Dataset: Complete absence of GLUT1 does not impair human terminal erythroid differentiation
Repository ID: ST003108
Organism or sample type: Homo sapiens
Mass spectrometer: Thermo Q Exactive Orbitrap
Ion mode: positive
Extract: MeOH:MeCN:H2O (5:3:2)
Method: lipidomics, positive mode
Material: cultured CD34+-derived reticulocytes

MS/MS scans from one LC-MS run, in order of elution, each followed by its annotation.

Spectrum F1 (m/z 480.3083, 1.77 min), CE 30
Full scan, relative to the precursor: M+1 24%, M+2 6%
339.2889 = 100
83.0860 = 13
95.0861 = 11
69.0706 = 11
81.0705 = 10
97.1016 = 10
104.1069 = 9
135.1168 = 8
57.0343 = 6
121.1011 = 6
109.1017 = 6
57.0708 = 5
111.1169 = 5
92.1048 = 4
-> lysophosphatidylethanolamine; LPE 18:1; C23H46NO7P; [M+H]+.
Annotated peaks: 57.0343 C3H5O+; 57.0708 C4H9+; 69.0706 C5H9+; 81.0705 C6H9+; 83.0860 C6H11+; 95.0861 C7H11+; 97.1016 C7H13+; 109.1017 C8H13+; 111.1169 C8H15+; 121.1011 C9H13+; 135.1168 C10H15+; 339.2889 C21H39O3+

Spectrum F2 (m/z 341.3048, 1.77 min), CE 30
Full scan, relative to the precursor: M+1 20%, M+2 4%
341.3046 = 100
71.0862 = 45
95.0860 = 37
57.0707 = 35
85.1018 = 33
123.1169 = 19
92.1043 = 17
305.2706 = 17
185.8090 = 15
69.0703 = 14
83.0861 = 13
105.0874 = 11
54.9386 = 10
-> The ion is C21H41O3+. Class: Glycerolipids. May be an in-source fragment.
Annotated peaks: 57.0707 C4H9+; 69.0703 C5H9+; 71.0862 C5H11+; 83.0861 C6H11+; 85.1018 C6H13+; 95.0860 C7H11+; 123.1169 C9H15+; 341.3046 C21H41O3+ (precursor)

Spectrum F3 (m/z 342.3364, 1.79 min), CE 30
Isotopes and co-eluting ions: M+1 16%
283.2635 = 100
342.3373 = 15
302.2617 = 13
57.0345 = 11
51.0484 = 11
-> The ion is C21H44NO2+.
Annotated peaks: 57.0345 C3H5O+; 283.2635 C18H35O2+; 342.3373 C21H44NO2+ (precursor)
Candidates for C21H44NO2 [M]+, with the chance of each: hexadecanoylcholine, CCCCCCCCCCCCCCCC(=O)OCC[N+](C)(C)C: 0.26; other: 0.74

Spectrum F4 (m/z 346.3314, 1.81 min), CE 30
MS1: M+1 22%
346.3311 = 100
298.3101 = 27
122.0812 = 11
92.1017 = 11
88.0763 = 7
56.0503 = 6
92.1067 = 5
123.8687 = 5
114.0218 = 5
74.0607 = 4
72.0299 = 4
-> The ion is C20H44NO3+.
Annotated peaks: 56.0503 C3H6N+; 74.0607 C3H8NO+; 88.0763 C4H10NO+; 122.0812 C4H12NO3+; 298.3101 C19H40NO+; 346.3311 C20H44NO3+ (precursor)
Candidates, with the chance of each: N,N-bis(2-hydroxyethyl)hexadecan-1-amine oxide, CCCCCCCCCCCCCCCC[N+]([O-])(CCO)CCO as [M+H]+: 0.15; CCCCCCCCCCCCCCCC[N+](CO)(CO)CCO as [M]+ (in silico): 0.04; other: 0.81

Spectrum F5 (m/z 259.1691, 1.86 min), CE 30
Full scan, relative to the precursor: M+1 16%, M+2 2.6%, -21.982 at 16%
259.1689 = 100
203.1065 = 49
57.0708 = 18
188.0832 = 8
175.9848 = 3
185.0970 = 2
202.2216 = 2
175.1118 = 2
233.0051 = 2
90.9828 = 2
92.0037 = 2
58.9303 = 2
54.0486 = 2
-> The ion is C17H23O2+.
Annotated peaks: 57.0708 C4H9+; 175.1118 C12H15O+; 185.0970 C13H13O+; 188.0832 C12H12O2+•; 203.1065 C13H15O2+; 259.1689 C17H23O2+ (precursor)

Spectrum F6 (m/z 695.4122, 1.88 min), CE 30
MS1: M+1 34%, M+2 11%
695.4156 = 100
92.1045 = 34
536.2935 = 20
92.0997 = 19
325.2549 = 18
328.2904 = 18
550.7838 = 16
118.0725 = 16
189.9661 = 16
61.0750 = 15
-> Not annotated.

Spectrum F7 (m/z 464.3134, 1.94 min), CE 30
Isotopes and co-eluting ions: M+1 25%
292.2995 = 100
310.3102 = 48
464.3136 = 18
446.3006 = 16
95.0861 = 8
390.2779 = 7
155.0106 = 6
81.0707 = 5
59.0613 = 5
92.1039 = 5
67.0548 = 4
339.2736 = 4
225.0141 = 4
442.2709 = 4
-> C23H46NO6P, [M+H]+: LPE O-18:2 or an isomer (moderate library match).
Annotated peaks: 81.0707 C6H9+; 95.0861 C7H11+; 155.0106 C3H8O5P+; 292.2995 C20H38N+; 310.3102 C20H40NO+; 390.2779 C20H41NO4P+; 464.3136 C23H47NO6P+ (precursor)

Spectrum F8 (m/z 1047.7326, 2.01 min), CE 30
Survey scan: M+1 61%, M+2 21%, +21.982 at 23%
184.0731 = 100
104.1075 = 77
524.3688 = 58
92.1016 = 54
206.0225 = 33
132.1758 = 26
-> The ion is C52H109N2O14P2+.
Annotated peaks: 104.1075 C5H14NO+; 184.0731 C5H15NO4P+; 206.0225 C6H9NO5P+

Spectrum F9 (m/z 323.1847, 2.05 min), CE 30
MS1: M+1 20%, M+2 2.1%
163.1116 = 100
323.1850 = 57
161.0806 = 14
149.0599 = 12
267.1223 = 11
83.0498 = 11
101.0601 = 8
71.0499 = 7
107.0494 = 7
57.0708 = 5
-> Ion formula probably C18H27O5+.
Annotated peaks: 57.0708 C4H9+; 71.0499 C4H7O+; 83.0498 C5H7O+; 101.0601 C5H9O2+; 107.0494 C7H7O+; 149.0599 C9H9O2+; 161.0806 C7H13O4+; 163.1116 C11H15O+; 323.1850 C18H27O5+ (precursor)

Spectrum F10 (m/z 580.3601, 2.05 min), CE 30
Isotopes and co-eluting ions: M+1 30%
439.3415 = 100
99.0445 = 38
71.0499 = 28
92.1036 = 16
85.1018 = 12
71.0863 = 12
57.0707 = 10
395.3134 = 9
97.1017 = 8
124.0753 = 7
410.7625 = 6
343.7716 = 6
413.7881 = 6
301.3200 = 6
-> The ion is C28H55NO9P+.
Annotated peaks: 57.0707 C4H9+; 71.0499 C4H7O+; 71.0863 C5H11+; 85.1018 C6H13+; 97.1017 C7H13+; 99.0445 C5H7O2+; 124.0753 C7H10NO+; 439.3415 C26H47O5+

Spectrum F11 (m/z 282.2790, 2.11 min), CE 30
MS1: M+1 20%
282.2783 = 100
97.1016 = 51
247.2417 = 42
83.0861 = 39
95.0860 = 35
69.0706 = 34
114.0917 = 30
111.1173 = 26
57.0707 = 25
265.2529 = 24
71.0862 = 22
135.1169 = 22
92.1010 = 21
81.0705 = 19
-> Tentative: FA 18:1 amide (C18H35NO, [M+H]+). Double-bond position and branching are not determined.
Annotated peaks: 57.0707 C4H9+; 69.0706 C5H9+; 71.0862 C5H11+; 81.0705 C6H9+; 83.0861 C6H11+; 95.0860 C7H11+; 97.1016 C7H13+; 111.1173 C8H15+; 114.0917 C6H12NO+; 135.1169 C10H15+; 265.2529 C18H33O+; 282.2783 C18H36NO+ (precursor)

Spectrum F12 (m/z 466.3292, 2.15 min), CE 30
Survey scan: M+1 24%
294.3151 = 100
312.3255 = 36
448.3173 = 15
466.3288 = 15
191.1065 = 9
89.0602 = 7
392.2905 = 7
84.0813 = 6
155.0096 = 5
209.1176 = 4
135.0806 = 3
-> Likely formula C23H48NO6P ([M+H]+, ion C23H49NO6P+).
Annotated peaks: 84.0813 C5H10N+; 191.1065 C12H15O2+; 209.1176 C12H17O3+; 294.3151 C20H40N+; 466.3288 C23H49NO6P+ (precursor)

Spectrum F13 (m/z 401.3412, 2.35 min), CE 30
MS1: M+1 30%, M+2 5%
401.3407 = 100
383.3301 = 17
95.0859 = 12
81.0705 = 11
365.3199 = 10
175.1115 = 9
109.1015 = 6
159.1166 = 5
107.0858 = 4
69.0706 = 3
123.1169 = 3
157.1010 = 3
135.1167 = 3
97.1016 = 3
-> Neutral formula C27H44O2 ([M+H]+); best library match 7-Oxocholesterol, SMILES CC(C)CCCC(C)C1CCC2C3C(=O)C=C4CC(O)CCC4(C)C3CCC12C.
Annotated peaks: 69.0706 C5H9+; 81.0705 C6H9+; 95.0859 C7H11+; 107.0858 C8H11+; 109.1015 C8H13+; 123.1169 C9H15+; 135.1167 C10H15+; 157.1010 C12H13+; 159.1166 C12H15+; 175.1115 C12H15O+; 365.3199 C27H41+; 401.3407 C27H45O2+ (precursor)

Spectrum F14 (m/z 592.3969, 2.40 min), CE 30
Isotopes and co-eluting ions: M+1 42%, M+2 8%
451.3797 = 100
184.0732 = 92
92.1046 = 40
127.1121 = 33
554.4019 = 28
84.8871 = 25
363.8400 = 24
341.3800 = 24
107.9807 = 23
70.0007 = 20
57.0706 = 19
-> The ion is C30H59NO8P+. Class: Glycerophospholipids.
Annotated peaks: 57.0706 C4H9+; 127.1121 C8H15O+; 184.0732 C5H15NO4P+; 341.3800 C23H49O+; 451.3797 C28H51O4+

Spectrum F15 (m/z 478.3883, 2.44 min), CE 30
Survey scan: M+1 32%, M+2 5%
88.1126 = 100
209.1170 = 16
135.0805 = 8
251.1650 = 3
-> Ion formula probably C29H52NO4+.
Annotated peaks: 88.1126 C5H14N+; 135.0805 C9H11O+; 209.1170 C12H17O3+

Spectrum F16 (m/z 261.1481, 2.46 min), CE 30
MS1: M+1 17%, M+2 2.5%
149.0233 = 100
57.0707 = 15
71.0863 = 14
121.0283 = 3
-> The ion is C16H21O3+.
Annotated peaks: 57.0707 C4H9+; 71.0863 C5H11+; 149.0233 C8H5O3+

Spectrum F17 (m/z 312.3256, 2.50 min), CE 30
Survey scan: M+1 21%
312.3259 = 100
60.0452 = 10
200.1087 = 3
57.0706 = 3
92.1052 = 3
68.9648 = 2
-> The ion is C20H42NO+.
Annotated peaks: 57.0706 C4H9+; 60.0452 C2H6NO+; 312.3259 C20H42NO+ (precursor)

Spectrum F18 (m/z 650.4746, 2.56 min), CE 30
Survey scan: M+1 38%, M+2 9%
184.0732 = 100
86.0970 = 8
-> The ion is C34H69NO8P+. Class: Glycerophospholipids.
Annotated peaks: 86.0970 C5H12N+; 184.0732 C5H15NO4P+

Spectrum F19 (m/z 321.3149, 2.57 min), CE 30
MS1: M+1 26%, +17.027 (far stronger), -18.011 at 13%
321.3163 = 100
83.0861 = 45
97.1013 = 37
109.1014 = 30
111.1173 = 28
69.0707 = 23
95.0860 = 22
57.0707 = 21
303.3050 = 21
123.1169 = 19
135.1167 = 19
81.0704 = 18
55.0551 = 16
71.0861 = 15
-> The ion is C22H41O+.
Annotated peaks: 55.0551 C4H7+; 57.0707 C4H9+; 69.0707 C5H9+; 71.0861 C5H11+; 81.0704 C6H9+; 83.0861 C6H11+; 95.0860 C7H11+; 97.1013 C7H13+; 109.1014 C8H13+; 111.1173 C8H15+; 123.1169 C9H15+; 135.1167 C10H15+; 303.3050 C22H39+; 321.3163 C22H41O+ (precursor)

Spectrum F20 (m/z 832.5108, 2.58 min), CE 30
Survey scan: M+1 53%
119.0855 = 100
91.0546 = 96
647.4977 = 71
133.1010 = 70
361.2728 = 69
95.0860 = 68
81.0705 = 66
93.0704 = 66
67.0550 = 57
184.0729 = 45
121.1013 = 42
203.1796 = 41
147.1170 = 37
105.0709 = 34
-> The ion is C46H75NO10P+.
Annotated peaks: 67.0550 C5H7+; 81.0705 C6H9+; 91.0546 C7H7+; 93.0704 C7H9+; 95.0860 C7H11+; 105.0709 C8H9+; 119.0855 C9H11+; 121.1013 C9H13+; 133.1010 C10H13+; 147.1170 C11H15+; 184.0729 C9H12O4+•; 203.1796 C15H23+

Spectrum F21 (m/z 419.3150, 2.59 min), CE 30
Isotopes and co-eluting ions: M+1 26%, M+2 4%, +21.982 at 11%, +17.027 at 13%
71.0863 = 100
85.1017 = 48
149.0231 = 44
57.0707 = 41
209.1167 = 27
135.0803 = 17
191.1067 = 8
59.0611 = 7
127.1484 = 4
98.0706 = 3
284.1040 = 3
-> Formula C26H42O4 ([M+H]+), rings plus double bonds: 6. No structure assigned.
Annotated peaks: 57.0707 C4H9+; 71.0863 C5H11+; 85.1017 C6H13+; 135.0803 C9H11O+; 149.0231 C8H5O3+; 191.1067 C12H15O2+

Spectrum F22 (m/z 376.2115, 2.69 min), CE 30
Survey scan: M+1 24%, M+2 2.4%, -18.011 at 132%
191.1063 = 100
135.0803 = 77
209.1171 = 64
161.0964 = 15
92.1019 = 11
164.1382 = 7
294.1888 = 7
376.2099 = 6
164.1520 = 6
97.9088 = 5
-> The ion is C21H30NO5+. This ion alone may not settle the call.
Annotated peaks: 135.0803 C9H11O+; 161.0964 C11H13O+; 191.1063 C12H15O2+; 209.1171 C12H17O3+; 376.2099 C21H30NO5+ (precursor)

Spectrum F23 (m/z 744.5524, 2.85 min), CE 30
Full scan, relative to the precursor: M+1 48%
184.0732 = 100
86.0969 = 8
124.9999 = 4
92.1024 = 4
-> The ion is C41H79NO8P+.
Annotated peaks: 86.0969 C5H12N+; 184.0732 C5H15NO4P+

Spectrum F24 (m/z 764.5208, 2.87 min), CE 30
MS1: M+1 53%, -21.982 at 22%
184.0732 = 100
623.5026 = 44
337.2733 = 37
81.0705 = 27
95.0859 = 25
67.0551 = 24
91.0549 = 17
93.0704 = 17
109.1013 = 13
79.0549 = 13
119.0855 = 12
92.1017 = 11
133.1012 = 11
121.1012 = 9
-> The ion is C43H75NO8P+. Class: Glycerophospholipids.
Annotated peaks: 67.0551 C5H7+; 79.0549 C6H7+; 81.0705 C6H9+; 91.0549 C7H7+; 93.0704 C7H9+; 95.0859 C7H11+; 109.1013 C8H13+; 119.0855 C9H11+; 121.1012 C9H13+; 133.1012 C10H13+; 184.0732 C5H15NO4P+; 337.2733 C21H37O3+

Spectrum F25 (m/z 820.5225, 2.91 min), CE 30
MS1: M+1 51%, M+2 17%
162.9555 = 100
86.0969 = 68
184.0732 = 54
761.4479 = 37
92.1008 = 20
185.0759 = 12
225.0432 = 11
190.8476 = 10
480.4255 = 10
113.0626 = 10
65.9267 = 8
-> The ion is C42H81KNNaO8P+. This ion alone may not settle the call.
Annotated peaks: 86.0969 C5H12N+

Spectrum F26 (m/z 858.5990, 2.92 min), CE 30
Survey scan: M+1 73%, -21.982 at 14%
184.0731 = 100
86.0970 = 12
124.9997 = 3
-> Lipid: PC 42:8 (C50H84NO8P, [M+H]+). Only the total of carbons and double bonds is known.
Annotated peaks: 86.0970 C5H12N+; 184.0731 C5H15NO4P+

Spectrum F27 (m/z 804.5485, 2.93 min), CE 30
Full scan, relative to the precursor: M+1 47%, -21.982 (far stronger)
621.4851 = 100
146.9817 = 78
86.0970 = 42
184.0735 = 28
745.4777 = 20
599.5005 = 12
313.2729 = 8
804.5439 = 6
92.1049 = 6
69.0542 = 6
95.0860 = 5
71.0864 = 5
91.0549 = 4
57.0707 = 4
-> Likely formula C44H80NO8P ([M+Na]+, ion C44H80NNaO8P+).
Annotated peaks: 57.0707 C4H9+; 71.0864 C5H11+; 86.0970 C5H12N+; 91.0549 C7H7+; 95.0860 C7H11+; 146.9817 C2H5NaO4P+; 599.5005 C37H68NaO4+; 745.4777 C41H71NaO8P+

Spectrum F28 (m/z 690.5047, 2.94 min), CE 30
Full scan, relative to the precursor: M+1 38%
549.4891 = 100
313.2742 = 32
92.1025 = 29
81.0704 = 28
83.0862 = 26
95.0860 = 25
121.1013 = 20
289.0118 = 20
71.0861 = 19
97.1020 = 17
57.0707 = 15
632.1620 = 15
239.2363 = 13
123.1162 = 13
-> PE 32:1, C37H72NO8P, [M+H]+; phosphatidylethanolamine by its class-specific fragments. Only the total of carbons and double bonds is known.
Annotated peaks: 57.0707 C4H9+; 71.0861 C5H11+; 81.0704 C6H9+; 83.0862 C6H11+; 95.0860 C7H11+; 97.1020 C7H13+; 121.1013 C9H13+; 313.2742 C19H37O3+; 549.4891 C35H65O4+

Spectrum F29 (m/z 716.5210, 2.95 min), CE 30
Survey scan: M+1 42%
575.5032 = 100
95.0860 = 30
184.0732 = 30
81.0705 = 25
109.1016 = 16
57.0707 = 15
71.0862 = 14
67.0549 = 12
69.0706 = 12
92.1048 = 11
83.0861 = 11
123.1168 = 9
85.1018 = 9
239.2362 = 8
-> The ion is C39H75NO8P+.
Annotated peaks: 57.0707 C4H9+; 67.0549 C5H7+; 69.0706 C5H9+; 71.0862 C5H11+; 81.0705 C6H9+; 83.0861 C6H11+; 85.1018 C6H13+; 95.0860 C7H11+; 109.1016 C8H13+; 123.1168 C9H15+; 184.0732 C5H15NO4P+; 575.5032 C37H67O4+

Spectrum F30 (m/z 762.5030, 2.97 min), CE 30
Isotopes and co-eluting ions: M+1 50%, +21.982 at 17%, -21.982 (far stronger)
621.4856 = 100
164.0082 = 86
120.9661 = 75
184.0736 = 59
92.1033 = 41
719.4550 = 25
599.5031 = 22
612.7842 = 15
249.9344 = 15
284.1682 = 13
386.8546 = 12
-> The ion is C41H74NNaO8P+.
Annotated peaks: 164.0082 C2H8NNaO4P+; 621.4856 C39H66NaO4+; 719.4550 C38H67NNaO8P+•

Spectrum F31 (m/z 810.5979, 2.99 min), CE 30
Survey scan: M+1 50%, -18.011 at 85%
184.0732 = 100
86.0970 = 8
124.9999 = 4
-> Likely formula C46H84NO8P ([M+H]+, ion C46H85NO8P+).
Annotated peaks: 86.0970 C5H12N+; 184.0732 C5H15NO4P+

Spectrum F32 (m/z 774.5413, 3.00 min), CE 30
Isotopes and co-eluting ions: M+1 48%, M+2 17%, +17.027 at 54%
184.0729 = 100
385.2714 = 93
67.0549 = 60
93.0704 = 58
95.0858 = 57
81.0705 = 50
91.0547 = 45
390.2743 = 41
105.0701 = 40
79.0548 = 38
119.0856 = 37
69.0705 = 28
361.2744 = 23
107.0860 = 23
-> The ion is C45H77NO7P+.
Annotated peaks: 67.0549 C5H7+; 69.0705 C5H9+; 79.0548 C6H7+; 81.0705 C6H9+; 91.0547 C7H7+; 93.0704 C7H9+; 95.0858 C7H11+; 105.0701 C8H9+; 107.0860 C8H11+; 119.0856 C9H11+; 184.0729 C5H15NO4P+; 361.2744 C23H37O3+; 385.2714 C18H42O6P+

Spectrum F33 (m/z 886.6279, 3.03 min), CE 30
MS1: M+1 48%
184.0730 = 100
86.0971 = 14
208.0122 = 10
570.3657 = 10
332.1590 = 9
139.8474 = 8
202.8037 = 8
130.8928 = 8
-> Level 3: PC 44:8 | C52H88NO8P | [M+H]+. Sum composition; the individual chains are not resolved.
Annotated peaks: 86.0971 C5H12N+; 184.0730 C5H15NO4P+
